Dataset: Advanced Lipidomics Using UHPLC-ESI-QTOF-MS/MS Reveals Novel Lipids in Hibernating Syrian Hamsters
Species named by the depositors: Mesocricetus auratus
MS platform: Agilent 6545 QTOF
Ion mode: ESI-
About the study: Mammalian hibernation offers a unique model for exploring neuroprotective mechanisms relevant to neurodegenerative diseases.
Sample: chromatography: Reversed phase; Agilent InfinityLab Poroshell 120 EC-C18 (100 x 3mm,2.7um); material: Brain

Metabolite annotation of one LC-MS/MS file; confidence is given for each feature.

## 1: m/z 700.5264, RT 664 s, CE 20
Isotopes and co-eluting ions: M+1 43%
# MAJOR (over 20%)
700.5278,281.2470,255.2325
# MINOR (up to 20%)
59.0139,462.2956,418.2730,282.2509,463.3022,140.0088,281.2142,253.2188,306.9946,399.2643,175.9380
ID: Ion formula C39H75NO7P-; adduct and structure open. Likely class: Glycerophospholipids. (p = 1.00).
Peaks: m/z 700.5278 precursor | m/z 418.2730 C21H41NO5P- | m/z 281.2470 C18H33O2- | m/z 255.2325 C16H31O2- | m/z 59.0139 C2H3O2-

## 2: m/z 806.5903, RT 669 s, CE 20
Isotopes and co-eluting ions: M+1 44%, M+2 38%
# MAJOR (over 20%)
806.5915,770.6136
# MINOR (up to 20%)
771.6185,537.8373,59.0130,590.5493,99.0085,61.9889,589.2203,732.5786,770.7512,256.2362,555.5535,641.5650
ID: Lipid HexCer 38:1;O3 (C44H85NO9, [M+Cl]-); chains and positions are not fixed. Another ion of the same compound would help confirm this. (p = 0.90).
Peaks: m/z 806.5915 precursor | m/z 770.6136 C44H84NO9- (HCl lost) | m/z 590.5493 C38H72NO3- | m/z 99.0085 C4H3O3- | m/z 59.0130 C2H3O2-

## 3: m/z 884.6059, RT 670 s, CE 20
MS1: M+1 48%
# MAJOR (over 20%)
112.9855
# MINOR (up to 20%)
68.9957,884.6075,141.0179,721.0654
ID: Lipid HexCer 38:1;O3 (C44H85NO9, [M+CF3COO]-); chains and positions are not fixed. Another ion of the same compound would help confirm this. (p = 0.90).
Peaks: m/z 884.6075 precursor | m/z 112.9855 C2F3O2- | m/z 68.9957 CF3-

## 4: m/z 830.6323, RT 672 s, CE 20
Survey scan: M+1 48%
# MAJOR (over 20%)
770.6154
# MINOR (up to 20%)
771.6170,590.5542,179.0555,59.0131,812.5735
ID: Ion C46H88NO11-, likely [M+CH3COO]- of C44H85NO9; structure open. (p = 0.98).
Peaks: m/z 770.6154 C44H84NO9- (C2H4O2 lost)

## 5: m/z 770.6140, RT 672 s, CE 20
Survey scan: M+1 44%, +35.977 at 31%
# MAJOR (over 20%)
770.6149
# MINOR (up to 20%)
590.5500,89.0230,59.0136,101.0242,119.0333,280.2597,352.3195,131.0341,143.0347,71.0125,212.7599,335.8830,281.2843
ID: Ion C44H84NO9-, likely [M-H]- of C44H85NO9; structure open. (p = 0.91).
Peaks: m/z 770.6149 precursor | m/z 590.5500 C38H72NO3- | m/z 281.2843 C19H37O- | m/z 143.0347 C6H7O4- | m/z 131.0341 C5H7O4- | m/z 101.0242 C4H5O3- | m/z 59.0136 C2H3O2-

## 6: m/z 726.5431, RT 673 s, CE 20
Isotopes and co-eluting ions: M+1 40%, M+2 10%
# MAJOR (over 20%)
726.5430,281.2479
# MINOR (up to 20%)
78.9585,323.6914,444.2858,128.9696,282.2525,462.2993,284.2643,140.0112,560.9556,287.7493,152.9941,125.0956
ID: Ion formula C41H77NO7P-; adduct and structure open. Likely class: Glycerophospholipids. (p = 1.00).
Peaks: m/z 726.5430 precursor | m/z 444.2858 C23H43NO5P- | m/z 281.2479 C18H33O2- | m/z 78.9585 O3P-

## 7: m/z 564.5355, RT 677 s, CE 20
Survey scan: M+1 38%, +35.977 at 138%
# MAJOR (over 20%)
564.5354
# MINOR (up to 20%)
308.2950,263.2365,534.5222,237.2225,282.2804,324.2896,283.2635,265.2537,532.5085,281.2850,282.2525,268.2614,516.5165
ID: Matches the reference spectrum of Cer 36:1;O2: C36H71NO3, ion [M-H]-.
Peaks: m/z 564.5354 precursor | m/z 534.5222 C35H68NO2- (CH2O lost) | m/z 532.5085 C35H66NO2- (CH4O lost) | m/z 324.2896 C20H38NO2- | m/z 308.2950 C20H38NO- | m/z 283.2635 C18H35O2- | m/z 282.2804 C18H36NO- | m/z 265.2537 C18H33O- | m/z 263.2365 C18H31O- | m/z 237.2225 C16H29O-

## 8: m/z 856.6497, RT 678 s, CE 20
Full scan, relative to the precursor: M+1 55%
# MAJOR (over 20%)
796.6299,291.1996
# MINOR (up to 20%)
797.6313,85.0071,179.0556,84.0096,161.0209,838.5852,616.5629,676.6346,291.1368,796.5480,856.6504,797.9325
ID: Lipid HexCer 40:2;O3 (C46H87NO9, [M+CH3COO]-); chains and positions are not fixed. (p = 1.00).
Peaks: m/z 856.6504 precursor | m/z 796.6299 C46H86NO9- (C2H4O2 lost) | m/z 291.1996 C21H25N-•
